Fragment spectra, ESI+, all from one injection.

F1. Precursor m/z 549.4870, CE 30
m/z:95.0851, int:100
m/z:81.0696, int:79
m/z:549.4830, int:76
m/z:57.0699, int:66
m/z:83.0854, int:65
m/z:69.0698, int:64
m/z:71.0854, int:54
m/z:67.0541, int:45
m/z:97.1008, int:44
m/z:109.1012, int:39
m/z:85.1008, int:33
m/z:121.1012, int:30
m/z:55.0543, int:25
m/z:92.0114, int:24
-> Not annotated. RT = 1521 s

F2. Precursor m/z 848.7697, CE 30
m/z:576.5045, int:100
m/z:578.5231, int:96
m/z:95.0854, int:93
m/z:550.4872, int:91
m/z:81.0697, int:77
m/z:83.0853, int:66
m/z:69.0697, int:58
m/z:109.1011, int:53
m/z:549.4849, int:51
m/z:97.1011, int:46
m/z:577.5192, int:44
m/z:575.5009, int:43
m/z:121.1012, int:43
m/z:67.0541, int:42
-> Fragments: 95.0854 C7H11+, 83.0853 C6H11+, 81.0697 C6H9+. [M+NH4]+ of TG 50:2, C53H98O6 (rule-based lipid annotation). RT = 1525 s

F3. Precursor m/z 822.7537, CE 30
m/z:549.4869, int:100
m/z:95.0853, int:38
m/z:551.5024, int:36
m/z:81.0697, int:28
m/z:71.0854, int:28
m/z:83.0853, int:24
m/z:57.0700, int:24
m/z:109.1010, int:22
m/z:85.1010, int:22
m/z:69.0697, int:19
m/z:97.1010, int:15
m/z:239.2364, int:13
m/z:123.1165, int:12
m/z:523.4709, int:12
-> Fragments: 551.5024 C35H67O4+, 549.4869 C35H65O4+, 95.0853 C7H11+. Level 3: TG 48:1 | C51H96O6 | [M+NH4]+. Only the total of carbons and double bonds is known. RT = 1527 s

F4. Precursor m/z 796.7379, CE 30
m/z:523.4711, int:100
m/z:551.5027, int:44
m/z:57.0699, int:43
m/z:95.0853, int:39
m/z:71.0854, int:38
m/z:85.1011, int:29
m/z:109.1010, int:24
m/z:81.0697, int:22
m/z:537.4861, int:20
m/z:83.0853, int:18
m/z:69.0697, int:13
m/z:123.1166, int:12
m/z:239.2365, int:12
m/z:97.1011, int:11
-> Peaks explained: 551.5027 C35H67O4+, 523.4711 C33H63O4+, 95.0853 C7H11+, 57.0699 C4H9+. triacylglycerol; TG 46:0; C49H94O6; [M+NH4]+. RT = 1531 s

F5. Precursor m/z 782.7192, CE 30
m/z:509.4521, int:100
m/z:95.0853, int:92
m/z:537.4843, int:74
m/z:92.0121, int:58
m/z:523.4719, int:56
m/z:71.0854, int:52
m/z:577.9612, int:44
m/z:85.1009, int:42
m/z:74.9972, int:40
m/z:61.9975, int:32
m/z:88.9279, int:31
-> Main product ions: 523.4719 C33H63O4+, 95.0853 C7H11+, 71.0854 C5H11+. Lipid: TG 45:0 (C48H92O6, [M+NH4]+). Only the total of carbons and double bonds is known. RT = 1541 s

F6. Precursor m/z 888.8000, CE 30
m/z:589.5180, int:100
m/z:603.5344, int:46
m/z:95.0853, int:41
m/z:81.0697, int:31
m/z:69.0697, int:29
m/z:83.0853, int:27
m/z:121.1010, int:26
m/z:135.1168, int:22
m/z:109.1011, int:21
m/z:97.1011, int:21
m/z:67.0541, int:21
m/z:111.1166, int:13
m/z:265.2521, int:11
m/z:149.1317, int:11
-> Fragments: 603.5344 C39H71O4+, 589.5180 C38H69O4+, 95.0853 C7H11+, 83.0853 C6H11+, 81.0697 C6H9+, 69.0697 C5H9+. Level 3: TG 53:3 | C56H102O6 | [M+NH4]+. Sum composition; the individual chains are not resolved. RT = 1542 s

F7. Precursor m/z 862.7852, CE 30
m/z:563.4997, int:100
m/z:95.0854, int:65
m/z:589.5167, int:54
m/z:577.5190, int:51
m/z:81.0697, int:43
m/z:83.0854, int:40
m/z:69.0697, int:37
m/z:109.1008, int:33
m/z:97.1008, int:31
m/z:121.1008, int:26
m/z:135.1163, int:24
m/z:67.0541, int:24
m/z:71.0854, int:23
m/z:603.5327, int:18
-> Fragment formulas: 589.5167 C38H69O4+, 95.0854 C7H11+. [M+NH4]+ of TG 51:2, C54H100O6 (rule-based lipid annotation). Sum composition; the individual chains are not resolved. RT = 1546 s

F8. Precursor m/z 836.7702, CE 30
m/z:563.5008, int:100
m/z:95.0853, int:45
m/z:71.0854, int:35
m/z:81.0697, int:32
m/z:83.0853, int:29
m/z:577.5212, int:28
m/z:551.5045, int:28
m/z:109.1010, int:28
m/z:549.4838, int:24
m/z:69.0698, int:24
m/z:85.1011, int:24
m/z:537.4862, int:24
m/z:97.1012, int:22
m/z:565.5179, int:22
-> Fragments: 563.5008 C36H67O4+, 95.0853 C7H11+. [M+NH4]+ of TG 49:1, C52H98O6 (rule-based lipid annotation). Sum composition; the individual chains are not resolved. RT = 1552 s

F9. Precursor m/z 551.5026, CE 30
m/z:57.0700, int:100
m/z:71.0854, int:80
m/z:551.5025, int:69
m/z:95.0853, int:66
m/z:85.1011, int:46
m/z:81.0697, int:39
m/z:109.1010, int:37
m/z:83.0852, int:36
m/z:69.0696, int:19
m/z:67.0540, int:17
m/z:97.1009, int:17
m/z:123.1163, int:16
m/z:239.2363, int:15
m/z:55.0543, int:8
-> Main product ions: 71.0854 C5H11+, 57.0700 C4H9+. Composition C35H67O4+; not identified further. Estimated probability 1.00. RT = 1556 s

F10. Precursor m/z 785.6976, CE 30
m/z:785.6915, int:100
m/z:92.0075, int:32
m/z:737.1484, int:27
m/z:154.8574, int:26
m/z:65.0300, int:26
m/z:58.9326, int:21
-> Unassigned. RT = 1559 s

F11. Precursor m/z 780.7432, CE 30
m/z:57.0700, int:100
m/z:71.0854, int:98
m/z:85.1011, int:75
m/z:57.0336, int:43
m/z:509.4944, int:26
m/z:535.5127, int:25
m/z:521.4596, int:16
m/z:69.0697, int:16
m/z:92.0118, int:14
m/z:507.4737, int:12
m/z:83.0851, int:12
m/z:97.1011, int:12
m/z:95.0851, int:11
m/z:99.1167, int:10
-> Ion C49H98NO5+, likely [M+NH4]+ of C49H94O5; structure open. Estimated probability 0.96. RT = 1561 s

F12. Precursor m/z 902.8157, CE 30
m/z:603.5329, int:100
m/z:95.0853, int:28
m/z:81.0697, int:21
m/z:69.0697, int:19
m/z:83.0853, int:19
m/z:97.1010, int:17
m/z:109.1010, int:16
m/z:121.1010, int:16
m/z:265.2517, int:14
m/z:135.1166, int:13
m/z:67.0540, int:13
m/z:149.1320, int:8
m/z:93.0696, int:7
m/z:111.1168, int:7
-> Assigned ions: 603.5329 C39H71O4+, 97.1010 C7H13+, 95.0853 C7H11+, 83.0853 C6H11+, 81.0697 C6H9+, 69.0697 C5H9+. triacylglycerol; TG 54:3; C57H104O6; [M+NH4]+. Only the total of carbons and double bonds is known. RT = 1567 s

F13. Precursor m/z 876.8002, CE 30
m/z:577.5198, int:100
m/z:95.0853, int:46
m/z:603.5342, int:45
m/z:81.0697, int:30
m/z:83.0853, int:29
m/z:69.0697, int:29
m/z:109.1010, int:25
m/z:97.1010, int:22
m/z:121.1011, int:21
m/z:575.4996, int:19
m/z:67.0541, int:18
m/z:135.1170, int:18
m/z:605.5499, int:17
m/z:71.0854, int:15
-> Main product ions: 603.5342 C39H71O4+, 95.0853 C7H11+, 83.0853 C6H11+, 81.0697 C6H9+. triacylglycerol; TG 52:2; C55H102O6; [M+NH4]+. Only the total of carbons and double bonds is known. RT = 1573 s

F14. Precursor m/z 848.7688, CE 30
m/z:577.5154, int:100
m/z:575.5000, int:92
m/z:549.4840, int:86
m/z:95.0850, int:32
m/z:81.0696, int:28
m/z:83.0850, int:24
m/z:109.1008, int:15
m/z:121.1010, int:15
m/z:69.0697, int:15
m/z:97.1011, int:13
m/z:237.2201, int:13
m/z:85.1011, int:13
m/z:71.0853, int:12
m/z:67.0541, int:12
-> Fragments: 575.5000 C37H67O4+, 121.1010 C9H13+, 109.1008 C8H13+, 95.0850 C7H11+, 83.0850 C6H11+, 81.0696 C6H9+. Lipid: TG 50:2 (C53H98O6, [M+NH4]+). RT = 1574 s

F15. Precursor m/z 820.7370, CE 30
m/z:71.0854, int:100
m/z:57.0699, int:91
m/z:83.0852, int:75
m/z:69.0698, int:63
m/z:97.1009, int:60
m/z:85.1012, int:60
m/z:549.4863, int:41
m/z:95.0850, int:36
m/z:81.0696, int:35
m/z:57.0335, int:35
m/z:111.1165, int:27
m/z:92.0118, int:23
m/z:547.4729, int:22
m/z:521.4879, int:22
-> Fragments: 97.1009 C7H13+, 85.1012 C6H13+, 83.0852 C6H11+, 71.0854 C5H11+, 69.0698 C5H9+, 57.0699 C4H9+. triacylglycerol; TG 48:2; C51H94O6; [M+NH4]+. Only the total of carbons and double bonds is known. RT = 1575 s

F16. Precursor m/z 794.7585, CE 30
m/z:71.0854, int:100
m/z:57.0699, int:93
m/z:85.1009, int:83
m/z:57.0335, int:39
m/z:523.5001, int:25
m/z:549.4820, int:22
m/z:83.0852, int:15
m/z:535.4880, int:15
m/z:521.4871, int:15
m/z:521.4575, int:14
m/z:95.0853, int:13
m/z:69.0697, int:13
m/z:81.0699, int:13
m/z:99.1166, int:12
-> Peaks explained: 85.1009 C6H13+, 71.0854 C5H11+, 57.0699 C4H9+. Ion C50H100NO5+, likely [M+NH4]+ of C50H96O5; structure open. Estimated probability 0.99. RT = 1584 s

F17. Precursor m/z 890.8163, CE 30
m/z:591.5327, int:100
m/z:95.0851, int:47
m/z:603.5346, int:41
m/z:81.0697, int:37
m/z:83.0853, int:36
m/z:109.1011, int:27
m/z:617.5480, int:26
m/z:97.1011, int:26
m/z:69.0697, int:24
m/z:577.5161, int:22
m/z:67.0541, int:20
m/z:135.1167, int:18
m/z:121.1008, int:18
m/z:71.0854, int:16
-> Assigned ions: 603.5346 C39H71O4+, 591.5327 C38H71O4+, 109.1011 C8H13+, 95.0851 C7H11+, 83.0853 C6H11+, 81.0697 C6H9+. Level 3: TG 53:2 | C56H104O6 | [M+NH4]+. Only the total of carbons and double bonds is known. RT = 1589 s

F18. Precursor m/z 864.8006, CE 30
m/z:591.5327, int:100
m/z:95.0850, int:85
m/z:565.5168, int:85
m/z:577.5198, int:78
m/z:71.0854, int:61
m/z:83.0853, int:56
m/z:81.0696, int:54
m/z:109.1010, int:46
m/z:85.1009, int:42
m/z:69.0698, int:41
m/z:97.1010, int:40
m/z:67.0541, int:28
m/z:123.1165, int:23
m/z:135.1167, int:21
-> Fragments: 591.5327 C38H71O4+, 565.5168 C36H69O4+, 95.0850 C7H11+. [M+NH4]+ of TG 51:1, C54H102O6 (rule-based lipid annotation). Only the total of carbons and double bonds is known. RT = 1594 s

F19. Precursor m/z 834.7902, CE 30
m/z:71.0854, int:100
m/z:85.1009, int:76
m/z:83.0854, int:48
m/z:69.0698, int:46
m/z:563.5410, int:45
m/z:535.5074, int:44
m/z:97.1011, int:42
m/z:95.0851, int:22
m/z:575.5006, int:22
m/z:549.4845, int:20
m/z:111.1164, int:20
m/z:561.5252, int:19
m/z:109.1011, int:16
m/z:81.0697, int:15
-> Fragment formulas: 85.1009 C6H13+, 83.0854 C6H11+, 71.0854 C5H11+. Ion C53H104NO5+, likely [M+NH4]+ of C53H100O5; structure open. Estimated probability 0.98. RT = 1600 s

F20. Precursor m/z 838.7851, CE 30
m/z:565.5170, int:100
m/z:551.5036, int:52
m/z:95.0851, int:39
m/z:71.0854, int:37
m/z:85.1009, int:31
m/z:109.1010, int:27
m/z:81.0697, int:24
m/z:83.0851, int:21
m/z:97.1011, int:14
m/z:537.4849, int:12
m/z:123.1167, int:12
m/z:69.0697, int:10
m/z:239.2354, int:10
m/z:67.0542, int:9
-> Fragments: 565.5170 C36H69O4+, 551.5036 C35H67O4+, 109.1010 C8H13+, 95.0851 C7H11+, 85.1009 C6H13+, 71.0854 C5H11+. Level 3: TG 49:0 | C52H100O6 | [M+NH4]+. Only the total of carbons and double bonds is known. RT = 1601 s

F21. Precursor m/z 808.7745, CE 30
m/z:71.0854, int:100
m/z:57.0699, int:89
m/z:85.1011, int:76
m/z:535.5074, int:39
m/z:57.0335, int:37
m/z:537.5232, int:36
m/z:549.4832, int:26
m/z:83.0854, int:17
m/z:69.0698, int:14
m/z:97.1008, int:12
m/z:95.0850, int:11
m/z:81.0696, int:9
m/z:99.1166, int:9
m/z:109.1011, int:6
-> Fragments: 85.1011 C6H13+, 71.0854 C5H11+, 57.0699 C4H9+. Ion C51H102NO5+, likely [M+NH4]+ of C51H98O5; structure open. Class: Glycerolipids. Estimated probability 0.98. RT = 1605 s

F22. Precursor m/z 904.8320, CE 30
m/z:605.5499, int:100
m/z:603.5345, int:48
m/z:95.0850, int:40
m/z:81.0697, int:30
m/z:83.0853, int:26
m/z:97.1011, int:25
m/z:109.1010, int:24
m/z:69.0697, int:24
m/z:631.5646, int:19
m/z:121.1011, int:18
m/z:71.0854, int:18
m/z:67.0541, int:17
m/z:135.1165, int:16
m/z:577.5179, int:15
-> Fragment formulas: 605.5499 C39H73O4+, 603.5345 C39H71O4+, 97.1011 C7H13+, 95.0850 C7H11+, 83.0853 C6H11+, 81.0697 C6H9+. [M+NH4]+ of TG 54:2, C57H106O6 (rule-based lipid annotation). Sum composition; the individual chains are not resolved. RT = 1615 s

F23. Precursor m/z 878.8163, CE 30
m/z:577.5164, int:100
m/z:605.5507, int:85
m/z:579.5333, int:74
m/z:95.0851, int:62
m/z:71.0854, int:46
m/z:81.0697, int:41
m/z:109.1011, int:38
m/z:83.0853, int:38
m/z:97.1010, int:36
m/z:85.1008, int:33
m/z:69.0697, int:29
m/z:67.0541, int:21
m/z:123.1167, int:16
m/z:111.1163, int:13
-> Assigned ions: 605.5507 C39H73O4+, 579.5333 C37H71O4+, 577.5164 C37H69O4+, 95.0851 C7H11+, 81.0697 C6H9+, 71.0854 C5H11+. [M+NH4]+ of TG 52:1, C55H104O6 (rule-based lipid annotation). Only the total of carbons and double bonds is known. RT = 1621 s

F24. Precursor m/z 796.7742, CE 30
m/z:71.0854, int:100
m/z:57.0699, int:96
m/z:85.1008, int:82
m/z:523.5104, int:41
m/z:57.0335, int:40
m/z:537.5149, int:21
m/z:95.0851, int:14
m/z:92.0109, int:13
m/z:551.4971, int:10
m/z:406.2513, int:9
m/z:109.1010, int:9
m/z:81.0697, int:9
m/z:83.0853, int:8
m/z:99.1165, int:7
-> Peaks explained: 109.1010 C8H13+, 95.0851 C7H11+, 85.1008 C6H13+, 71.0854 C5H11+, 57.0699 C4H9+, 57.0335 C3H5O+. Ion C50H102NO5+, likely [M+NH4]+ of C50H98O5; structure open. Estimated probability 0.99. RT = 1636 s

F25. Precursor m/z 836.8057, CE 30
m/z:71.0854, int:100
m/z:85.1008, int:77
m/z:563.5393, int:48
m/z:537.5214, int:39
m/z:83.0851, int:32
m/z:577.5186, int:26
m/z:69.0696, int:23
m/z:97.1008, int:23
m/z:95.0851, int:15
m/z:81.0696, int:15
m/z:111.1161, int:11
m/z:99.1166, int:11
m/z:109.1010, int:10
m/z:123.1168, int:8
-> Main product ions: 563.5393 C37H71O3+, 85.1008 C6H13+, 71.0854 C5H11+. Ion C53H106NO5+, likely [M+NH4]+ of C53H102O5; structure open. Estimated probability 0.99. RT = 1651 s

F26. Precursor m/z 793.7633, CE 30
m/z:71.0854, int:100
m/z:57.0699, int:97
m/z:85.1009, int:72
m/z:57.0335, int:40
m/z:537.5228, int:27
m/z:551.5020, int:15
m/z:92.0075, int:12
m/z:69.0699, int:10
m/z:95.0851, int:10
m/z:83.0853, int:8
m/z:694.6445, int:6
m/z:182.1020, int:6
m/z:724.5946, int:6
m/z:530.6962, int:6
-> Peaks explained: 551.5020 C35H67O4+, 537.5228 C35H69O3+, 85.1009 C6H13+, 71.0854 C5H11+, 57.0699 C4H9+, 57.0335 C3H5O+. Ion C51H101O5+, likely [M+H]+ of C51H100O5; structure open. Estimated probability 0.92. RT = 1656 s

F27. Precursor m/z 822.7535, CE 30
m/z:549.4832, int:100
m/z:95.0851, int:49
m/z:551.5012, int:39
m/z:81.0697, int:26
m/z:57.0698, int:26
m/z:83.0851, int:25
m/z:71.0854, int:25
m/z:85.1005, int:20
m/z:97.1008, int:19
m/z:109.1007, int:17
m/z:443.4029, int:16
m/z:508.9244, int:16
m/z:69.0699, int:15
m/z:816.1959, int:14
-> Fragment formulas: 551.5012 C35H67O4+, 95.0851 C7H11+, 81.0697 C6H9+. [M+NH4]+ of TG 48:1, C51H96O6 (rule-based lipid annotation). Sum composition; the individual chains are not resolved. RT = 1669 s

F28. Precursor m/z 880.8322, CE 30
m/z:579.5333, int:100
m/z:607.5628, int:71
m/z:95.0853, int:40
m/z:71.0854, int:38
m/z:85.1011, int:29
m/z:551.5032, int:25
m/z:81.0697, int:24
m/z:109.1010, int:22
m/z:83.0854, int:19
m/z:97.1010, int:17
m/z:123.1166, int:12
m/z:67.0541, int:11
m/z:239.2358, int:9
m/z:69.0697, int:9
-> Main product ions: 607.5628 C39H75O4+, 579.5333 C37H71O4+, 551.5032 C35H67O4+, 95.0853 C7H11+, 85.1011 C6H13+, 71.0854 C5H11+. Level 3: TG 52:0 | C55H106O6 | [M+NH4]+. RT = 1678 s

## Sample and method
Organism or sample type: Mus musculus
Acquired on: Thermo Q Exactive Orbitrap
Material: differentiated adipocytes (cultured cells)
Strain: 3T3-L1
Treatment: even-chain fatty acid mix (FA 16:0, FA 16:1(9Z))
Genotype: wild type
Dose: 100 uM
Time: 96 h
Study: Quantifying acyl-chain diversity in isobaric compound lipids containing monomethyl branched-chain fatty acids
